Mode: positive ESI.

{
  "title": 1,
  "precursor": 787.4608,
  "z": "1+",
  "data": [[405.2257, 1.00, "C23H33O6+"], [406.2289, 0.95, "C30H30O+•"], [590.3372, 0.42], [133.0858, 0.26], [89.0597, 0.26], [207.1002, 0.24], [604.3508, 0.24], [221.1148, 0.22, "C11H18NaO3+"], [589.3354, 0.13], [177.1128, 0.12]]
}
Level 3: C42H68O12 | [M+Na]+ | Dinactin or isomer | CCC1CC2CCC(O2)C(C)C(=O)OC(C)CC2CCC(O2)C(C)C(=O)OC(CC)CC2CCC(O2)C(C)C(=O)OC(C)CC2CCC(O2)C(C)C(=O)O1. Belongs to Phenylpropanoids and polyketides / Macrolides and analogues. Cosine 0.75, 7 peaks. Elutes at 11.8 min.

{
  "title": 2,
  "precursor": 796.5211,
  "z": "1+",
  "data": [[181.1223, 1.00, "C11H17O2+"], [199.1328, 0.49, "C11H19O3+"], [796.5226, 0.47, "C43H74NO12+ precursor"], [125.0960, 0.34, "C8H13O+"], [167.1068, 0.30, "C10H15O2+"], [383.2434, 0.23, "C21H35O6+"], [143.0703, 0.15, "C7H11O3+"], [185.1173, 0.15, "C10H17O3+"], [121.1011, 0.09, "C9H13+"], [107.0854, 0.09, "C8H11+"]]
}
Putatively Trinactin (C43H70O12, [M+NH4]+): CCC1CC2CCC(O2)C(C)C(=O)OC(CC)CC2CCC(O2)C(C)C(=O)OC(CC)CC2CCC(O2)C(C)C(=O)OC(C)CC2CCC(O2)C(C)C(=O)O1. Elutes at 12.0 min.

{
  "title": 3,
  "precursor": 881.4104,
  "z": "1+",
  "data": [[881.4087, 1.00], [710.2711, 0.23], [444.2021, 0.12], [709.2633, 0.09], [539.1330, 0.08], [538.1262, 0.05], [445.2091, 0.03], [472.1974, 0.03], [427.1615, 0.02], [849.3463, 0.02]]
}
Unknown. Elutes at 11.5 min.

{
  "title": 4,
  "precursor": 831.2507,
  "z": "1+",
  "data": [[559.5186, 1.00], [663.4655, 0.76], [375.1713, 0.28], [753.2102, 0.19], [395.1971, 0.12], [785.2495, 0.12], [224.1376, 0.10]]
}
Unknown. Elutes at 11.6 min.

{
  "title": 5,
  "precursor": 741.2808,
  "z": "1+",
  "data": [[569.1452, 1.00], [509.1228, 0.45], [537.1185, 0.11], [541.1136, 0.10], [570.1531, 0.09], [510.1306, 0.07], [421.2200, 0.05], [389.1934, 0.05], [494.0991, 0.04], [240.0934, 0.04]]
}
No confident match or formula. Elutes at 11.6 min.

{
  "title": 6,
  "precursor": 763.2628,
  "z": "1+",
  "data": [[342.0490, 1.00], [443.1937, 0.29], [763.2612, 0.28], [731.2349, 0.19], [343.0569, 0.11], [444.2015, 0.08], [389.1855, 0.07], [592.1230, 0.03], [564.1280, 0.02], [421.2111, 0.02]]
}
Unknown. Elutes at 11.6 min.

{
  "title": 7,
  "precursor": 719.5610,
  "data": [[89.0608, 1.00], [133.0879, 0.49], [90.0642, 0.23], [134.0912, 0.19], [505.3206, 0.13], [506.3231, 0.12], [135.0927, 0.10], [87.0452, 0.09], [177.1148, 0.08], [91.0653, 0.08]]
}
Unassigned. Elutes at 11.3 min.

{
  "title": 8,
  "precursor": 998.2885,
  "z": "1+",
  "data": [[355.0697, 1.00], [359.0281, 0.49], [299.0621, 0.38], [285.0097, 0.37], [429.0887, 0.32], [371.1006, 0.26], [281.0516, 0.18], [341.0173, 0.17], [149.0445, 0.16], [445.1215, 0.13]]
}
Unknown. Elutes at 11.5 min.

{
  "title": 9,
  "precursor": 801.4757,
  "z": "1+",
  "data": [[801.4756, 1.00, "C43H70NaO12+ precursor"], [405.2251, 0.16, "C21H34NaO6+"], [419.2408, 0.16, "C22H36NaO6+"], [603.3510, 0.14], [221.1146, 0.10, "C11H18NaO3+"], [617.3652, 0.04, "C33H54NaO9+"], [207.1001, 0.02], [89.0499, 0.02], [633.4604, 0.02], [89.0551, 0.01]]
}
C43H70O12, [M+Na]+: Trinactin or an isomer (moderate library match). CCC1CC2CCC(O2)C(C)C(=O)OC(CC)CC2CCC(O2)C(C)C(=O)OC(CC)CC2CCC(O2)C(C)C(=O)OC(C)CC2CCC(O2)C(C)C(=O)O1. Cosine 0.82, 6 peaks. Elutes at 11.9 min.

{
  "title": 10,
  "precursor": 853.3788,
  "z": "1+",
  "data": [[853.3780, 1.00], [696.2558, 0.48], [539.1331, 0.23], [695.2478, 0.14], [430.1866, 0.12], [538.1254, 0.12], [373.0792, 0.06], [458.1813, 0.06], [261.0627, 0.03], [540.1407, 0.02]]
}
Not annotated. Elutes at 11.2 min.

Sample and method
Species: Amycolatopsis japonicum
Mass spectrometer: Orbitrap ID-X
Preparation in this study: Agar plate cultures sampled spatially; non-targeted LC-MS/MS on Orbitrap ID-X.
Setting: agar plate
Genotype: EDDS gene deletion mutant
Data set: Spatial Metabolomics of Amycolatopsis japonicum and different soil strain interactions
